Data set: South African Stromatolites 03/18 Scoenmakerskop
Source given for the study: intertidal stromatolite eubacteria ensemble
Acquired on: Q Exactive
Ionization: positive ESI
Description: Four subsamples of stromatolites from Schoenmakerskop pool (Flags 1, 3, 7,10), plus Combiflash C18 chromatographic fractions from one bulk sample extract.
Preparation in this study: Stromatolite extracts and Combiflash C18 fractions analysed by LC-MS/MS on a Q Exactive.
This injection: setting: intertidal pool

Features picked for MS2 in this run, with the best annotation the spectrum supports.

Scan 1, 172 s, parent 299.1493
165.076; 14% = C6H13O5+
147.065; 23% = C6H11O4+
135.081; 100% = C9H11O+
133.065; 3%
129.055; 46% = C6H9O3+
119.086; 6% = C9H11+
111.044; 27% = C6H7O2+
107.086; 52% = C8H11+
103.039; 9% = C4H7O3+
99.044; 6% = C5H7O2+
91.054; 3%
87.044; 9% = C4H7O2+
85.029; 20% = C4H5O2+
83.049; 25% = C5H7O+
81.034; 3%
Annotation: Ion C15H23O6+, likely [M+H]+ of C15H22O6; structure open.
Possible structures for C15H22O6 [M+H]+ (probability): Cc1ccc(C2OCC(O)C(C(O)C(O)CO)O2)cc1C: 0.17; Cc1ccc(C2OC(CO)C(O)C(C(O)CO)O2)cc1C: 0.08; Cc1ccc(C2OCC(O)C(C(O)C(O)CO)O2)c(C)c1: 0.06; not listed: 0.69

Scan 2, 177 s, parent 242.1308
242.131; 15% = C13H21ClNO+ precursor
186.068; 18% = C9H13ClNO+ (*NC(C)C(O)c1cccc(Cl)c1)
168.058; 100% = C9H11ClN+ (loss of C4H10O)
151.031; 3%
Annotation: threo-Dihydrobupropion, CC(NC(C)(C)C)C(O)c1cccc(Cl)c1; C13H20ClNO, [M+H]+. No standard was run. Likely class: Benzene and substituted derivatives.
Possible structures for C13H20ClNO [M+H]+ (probability): threo-Dihydrobupropion, CC(NC(C)(C)C)C(O)c1cccc(Cl)c1: 0.94; not listed: 0.06

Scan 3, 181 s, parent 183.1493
183.149; 14% = C10H19N2O+ precursor
156.138; 100% = C9H18NO+ (loss of HCN)
113.964; 5%
100.076; 74% = C5H10NO+ (loss of C5H9N)
85.065; 9% = C5H9O+ (loss of C5H10N2)
84.081; 2%
83.049; 8% = C5H7O+
Annotation: The ion is C10H19N2O+.

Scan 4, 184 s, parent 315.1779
239.125; 14% = C9H15N6O2+ (loss of C3H8O2)
209.115; 8% = C8H13N6O+
207.099; 5%
177.088; 21%
163.073; 100% = C6H7N6+
149.060; 6%
Annotation: The ion is C12H23N6O4+. This ion alone may not settle the call.

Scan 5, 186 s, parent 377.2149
301.163; 4%
287.147; 2% = C10H19N6O4+ (loss of C4H10O2)
283.151; 21% = C11H19N6O3+ (loss of C3H10O3)
269.136; 16%
253.141; 6% = C9H21N2O6+
239.125; 13%
207.099; 86% = C8H11N6O+
177.088; 100% = C7H9N6+
163.073; 40% = C6H7N6+
Annotation: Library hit: O(C)CN(COC)c1nc(N(CO)COC)nc(N(COC)COC)n1; C14H28N6O6; [M+H]+.

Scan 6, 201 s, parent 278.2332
278.233; 100% = C14H32NO4+ precursor
260.223; 4% = C14H30NO3+ (loss of H2O)
213.923; 6%
169.934; 2%
148.097; 19% = C6H14NO3+
130.086; 6% = C6H12NO2+
126.001; 2%
104.071; 14% = C4H10NO2+
103.092; 2%
91.054; 5% = C7H7+
86.060; 3% = C4H8NO+
Annotation: Ion C14H32NO4+, likely [M+H]+ of C14H31NO4; structure open.
Possible structures for C14H31NO4 [M+H]+ (probability): 3-[(2-hydroxy-3-octoxypropyl)amino]propane-1,2-diol, CCCCCCCCOCC(O)CNCC(O)CO: 0.06; 2-[(2-hydroxy-3-octoxypropyl)amino]propane-1,3-diol, CCCCCCCCOCC(O)CNC(CO)CO: 0.05; not listed: 0.89

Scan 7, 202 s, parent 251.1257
251.126; 100% = C12H20NaO4+ precursor
233.154; 4%
215.144; 3%
209.151; 3%
197.133; 2%
193.123; 3% = C12H17O2+ (loss of H3NaO2)
175.112; 5% = C12H15O+ (loss of H5NaO3)
173.133; 3%
147.117; 2% = C11H15+
135.080; 3% = C9H11O+
133.101; 5% = C10H13+
125.096; 2% = C8H13O+
119.086; 2% = C9H11+
105.070; 3% = C8H9+
95.086; 2% = C7H11+
93.070; 3% = C7H9+
91.054; 2% = C7H7+
81.070; 3% = C6H9+
Annotation: Ion C12H20NaO4+, likely [M+Na]+ of C12H20O4; structure open. Likely class: Keto acids and derivatives. This ion alone may not settle the call.

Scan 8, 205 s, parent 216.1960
216.197; 12% = C12H26NO2+ precursor
199.169; 4%
198.186; 33% = C12H24NO+ (loss of H2O)
181.159; 57% = C12H21O+ (loss of H2O + NH3)
163.148; 100% = C12H19+ (loss of 2 H2O + NH3)
157.026; 6%
139.148; 4% = C10H19+ (loss of C2H7NO2)
139.112; 8% = C9H15O+ (loss of C3H11NO)
135.117; 15% = C10H15+ (loss of C2H11NO2)
125.096; 19%
123.117; 11% = C9H15+ (loss of C3H11NO2)
121.101; 30% = C9H13+ (loss of C3H13NO2)
114.092; 9% = C6H12NO+
111.117; 6% = C8H15+
111.080; 22% = C7H11O+
109.101; 11% = C8H13+
107.086; 34% = C8H11+
101.060; 4%
100.075; 10% = C5H10NO+
97.101; 42% = C7H13+
97.065; 18% = C6H9O+
95.086; 29% = C7H11+
93.070; 15% = C7H9+
85.101; 5% = C6H13+
85.065; 6% = C5H9O+
83.086; 52% = C6H11+
81.070; 33% = C6H9+
79.055; 6% = C6H7+
Annotation: The ion is C12H26NO2+.

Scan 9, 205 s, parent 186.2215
186.222; 100% = C12H28N+ precursor
181.209; 2%
163.115; 4%
163.003; 9%
162.967; 2%
162.007; 3%
143.997; 4%
135.008; 3%
116.997; 4%
105.001; 2%
102.971; 6%
101.986; 2%
99.117; 7% = C7H15+ (loss of C5H13N)
85.963; 5%
85.101; 70% = C6H13+
84.960; 31%
Annotation: The ion is C12H28N+. Likely class: Organonitrogen compounds.

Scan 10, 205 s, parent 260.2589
260.259; 100% = C15H34NO2+ precursor
252.997; 1%
242.248; 1% = C15H32NO+ (loss of H2O)
225.147; 1%
204.197; 1% = C11H26NO2+ (loss of C4H8)
186.186; 8% = C11H24NO+ (loss of C4H10O)
168.175; 6%
142.159; 16% = C9H20N+
100.112; 11% = C6H14N+
86.097; 1% = C5H12N+
83.927; 1%
Annotation: Ion C15H34NO2+, likely [M+H]+ of C15H33NO2; structure open.
Possible structures for C15H33NO2 [M+H]+ (probability): 1-butoxy-3-(dibutylamino)propan-2-ol, CCCCOCC(O)CN(CCCC)CCCC: 0.45; not listed: 0.55

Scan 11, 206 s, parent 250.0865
250.087; 85% = C16H12NO2+ precursor
222.092; 100% = C15H12NO+ (loss of CO)
177.055; 4%
151.076; 4%
91.054; 2%
Annotation: The ion is C16H12NO2+.
Possible structures for C16H11NO2 [M+H]+ (probability): 6-pyridin-4-yloxynaphthalene-1-carbaldehyde, O=Cc1cccc2cc(Oc3ccncc3)ccc12: 0.14; 4-(Phenylamino)naphthalene-1,2-dione, O=C1C=C(Nc2ccccc2)c2ccccc2C1=O: 0.05; not listed: 0.81

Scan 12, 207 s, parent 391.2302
301.162; 3% = C11H21N6O4+ (loss of C4H10O2)
283.151; 24%
253.141; 4% = C9H21N2O6+
207.099; 63% = C8H11N6O+
177.088; 100% = C7H9N6+
Annotation: Level 2: Hexa(methoxymethyl)melamine | C15H30N6O6 | [M+H]+ | COCN(COC)c1nc(N(COC)COC)nc(N(COC)COC)n1. Class: Organonitrogen compounds.

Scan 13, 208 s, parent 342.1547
325.129; 8% = C16H21O7+ (loss of NH3)
310.199; 3%
281.103; 7% = C14H17O6+ (loss of C2H7NO)
237.076; 15% = C12H13O5+
193.050; 100% = C10H9O4+
149.023; 16% = C8H5O3+
Annotation: Ion C16H24NO7+, likely [M+NH4]+ of C16H20O7; structure open.
Possible structures for C16H20O7 [M+NH4]+ (probability): O=C1OCCOCCOCCOCCOC(=O)c2cccc1c2: 0.27; O=C1OCCOCCOCCOCCOC(=O)c2ccccc21: 0.08; O=C1OCCOCCOCCOCCOC(=O)c2ccc1cc2: 0.04; not listed: 0.61

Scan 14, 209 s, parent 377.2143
301.162; 3% = C11H21N6O4+ (loss of C3H8O2)
283.152; 24% = C11H19N6O3+ (loss of C3H10O3)
269.135; 14%
253.141; 7%
239.126; 14%
207.099; 87% = C8H11N6O+
177.088; 100% = C7H9N6+
163.073; 38% = C6H7N6+
92.071; 3%
Annotation: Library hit: COCN(CO)c1nc(N(COC)COC)nc(N(COC)COC)n1; C14H28N6O6; [M+H]+.

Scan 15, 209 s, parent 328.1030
296.076; 5%
282.060; 6% = C12H12NO7+ (loss of C2H6O)
264.050; 31% = C12H10NO6+ (loss of C2H8O2)
208.060; 42% = C10H10NO4+
178.050; 6% = C9H8NO3+
149.060; 100% = C9H9O2+
145.050; 20% = C6H9O4+
105.070; 2%
105.034; 7% = C7H5O+
99.044; 5% = C5H7O2+
89.060; 3%
Annotation: Ion formula probably C14H18NO8+.
Possible structures for C14H17NO8 [M+H]+ (probability): dimethyl 2-[4-(dimethoxymethyl)-2-nitrophenyl]propanedioate, COC(=O)C(C(=O)OC)c1ccc(C(OC)OC)cc1[N+](=O)[O-]: 0.11; not listed: 0.89

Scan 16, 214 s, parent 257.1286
257.129; 100% = C15H17N2O2+ precursor
242.105; 45% = C14H14N2O2+•
241.097; 8% = C14H13N2O2+ (loss of CH4)
240.102; 6% = C15H14NO2+ (loss of NH3)
239.118; 5% = C15H15N2O+ (loss of H2O)
229.134; 56% = C14H17N2O+ (loss of CO)
229.098; 29% = C13H13N2O2+ (loss of C2H4)
228.089; 31% = C13H12N2O2+•
227.082; 5% = C13H11N2O2+ (loss of C2H6)
224.094; 2%
214.125; 2%
214.106; 5%
213.101; 3%
213.066; 5% = C12H9N2O2+ (loss of C3H8)
212.107; 17% = C14H14NO+ (loss of CH3NO)
211.123; 2%
211.087; 3% = C13H11N2O+ (loss of C2H6O)
201.139; 9% = C13H17N2+ (loss of C2O2)
201.102; 3% = C12H13N2O+ (loss of C3H4O)
200.094; 9% = C12H12N2O+•
197.084; 7% = C13H11NO+•
187.087; 4% = C11H11N2O+ (loss of C4H6O)
186.114; 2%
184.112; 7% = C13H14N+ (loss of C2H3NO2)
184.076; 2%
183.092; 2%
169.089; 2%
160.076; 1%
Annotation: The ion is C15H17N2O2+.

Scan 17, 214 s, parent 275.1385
275.138; 12% = C15H19N2O3+ precursor
258.113; 100% = C15H16NO3+ (loss of NH3)
257.129; 5% = C15H17N2O2+ (loss of H2O)
230.118; 28% = C14H16NO2+ (loss of CH3NO)
229.134; 19% = C14H17N2O+ (loss of CH2O2)
229.098; 2%
228.090; 2%
212.107; 7% = C14H14NO+ (loss of CH5NO2)
210.951; 4%
202.123; 8% = C13H16NO+ (loss of C2H3NO2)
202.086; 14% = C12H12NO2+ (loss of C3H7NO)
188.071; 12% = C11H10NO2+ (loss of C4H9NO)
184.112; 3%
174.128; 3%
174.092; 4%
140.071; 66% = C7H10NO2+
138.055; 3%
136.076; 12% = C8H10NO+
112.076; 2%
108.081; 2%
Annotation: The ion is C15H19N2O3+.

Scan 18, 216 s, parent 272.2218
272.223; 67% = C15H30NO3+ precursor
160.097; 100% = C7H14NO3+
100.076; 75% = C5H10NO+
84.960; 3%
Annotation: Ion C15H30NO3+, likely [M+H]+ of C15H29NO3; structure open.

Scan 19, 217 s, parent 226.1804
226.180; 100% = C13H24NO2+ precursor
208.170; 7% = C13H22NO+ (loss of H2O)
198.185; 9%
181.159; 12% = C12H21O+ (loss of CH3NO)
180.175; 72% = C12H22N+ (loss of CH2O2)
173.133; 9% = C13H17+ (loss of 2 H2O + NH3)
163.148; 31% = C12H19+ (loss of CH5NO2)
162.007; 17%
143.997; 7%
138.128; 4% = C9H16N+ (loss of C4H8O2)
135.117; 5% = C10H15+ (loss of C3H9NO2)
131.085; 4% = C10H11+ (loss of C3H13NO2)
124.112; 6% = C8H14N+
121.101; 15% = C9H13+
114.091; 5% = C6H12NO+
111.081; 6% = C7H11O+
110.097; 5% = C7H12N+
109.101; 5% = C8H13+
107.086; 16% = C8H11+
100.076; 5% = C5H10NO+
97.101; 16% = C7H13+
97.065; 6% = C6H9O+
95.086; 20% = C7H11+
93.070; 9% = C7H9+
84.960; 14%
83.086; 21% = C6H11+
81.070; 22% = C6H9+
79.055; 4% = C6H7+
Annotation: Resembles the [M+H-H2O]+ spectrum of Brassylic acid (O=C(O)CCCCCCCCCCCC(=O)O, m/z 227.1642); the precursor differs by +HN -O. Ion formula C13H24NO2+. Treat the relationship as a lead only.

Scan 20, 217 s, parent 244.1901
227.165; 2%
226.180; 100% = C13H24NO2+ (loss of H2O)
208.170; 5% = C13H22NO+ (loss of 2 H2O)
198.185; 5% = C12H24NO+ (loss of CH2O2)
181.159; 5% = C12H21O+ (loss of CH5NO2)
180.175; 27% = C12H22N+ (loss of CH2O2 + H2O)
173.133; 4% = C13H17+ (loss of H9NO3)
163.148; 13% = C12H19+ (loss of CH7NO3)
124.112; 2%
121.101; 5% = C9H13+
111.080; 2%
107.086; 5% = C8H11+
97.101; 4% = C7H13+
95.086; 6% = C7H11+
93.070; 2%
83.086; 6% = C6H11+
81.070; 7% = C6H9+
Annotation: Ion C13H26NO3+, likely [M+H]+ of C13H25NO3; structure open. Likely class: Fatty Acyls.
Possible structures for C13H25NO3 [M+H]+ (probability): 13-amino-13-oxotridecanoic acid, NC(=O)CCCCCCCCCCCC(=O)O (in silico): 0.21; not listed: 0.79

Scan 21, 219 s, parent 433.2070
433.207; 43% = C20H33O10+ precursor
389.181; 10% = C18H29O9+ (loss of C2H4O)
345.155; 3%
261.134; 2%
217.107; 15% = C10H17O5+
173.081; 22% = C8H13O4+
155.070; 100% = C8H11O3+
129.055; 4%
127.075; 5% = C7H11O2+
113.060; 2%
111.044; 15% = C6H7O2+
83.049; 7% = C5H7O+
Annotation: The ion is C20H33O10+. Likely class: Carboxylic acids and derivatives.

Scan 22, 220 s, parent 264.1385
264.139; 5% = C18H18NO+ precursor
246.127; 5% = C18H16N+ (loss of H2O)
219.175; 27%
147.081; 4%
130.065; 100% = C9H8N+
129.070; 10% = C10H9+
118.065; 5% = C8H8N+
105.034; 2%
91.054; 2%
Annotation: Ion formula probably C18H18NO+.
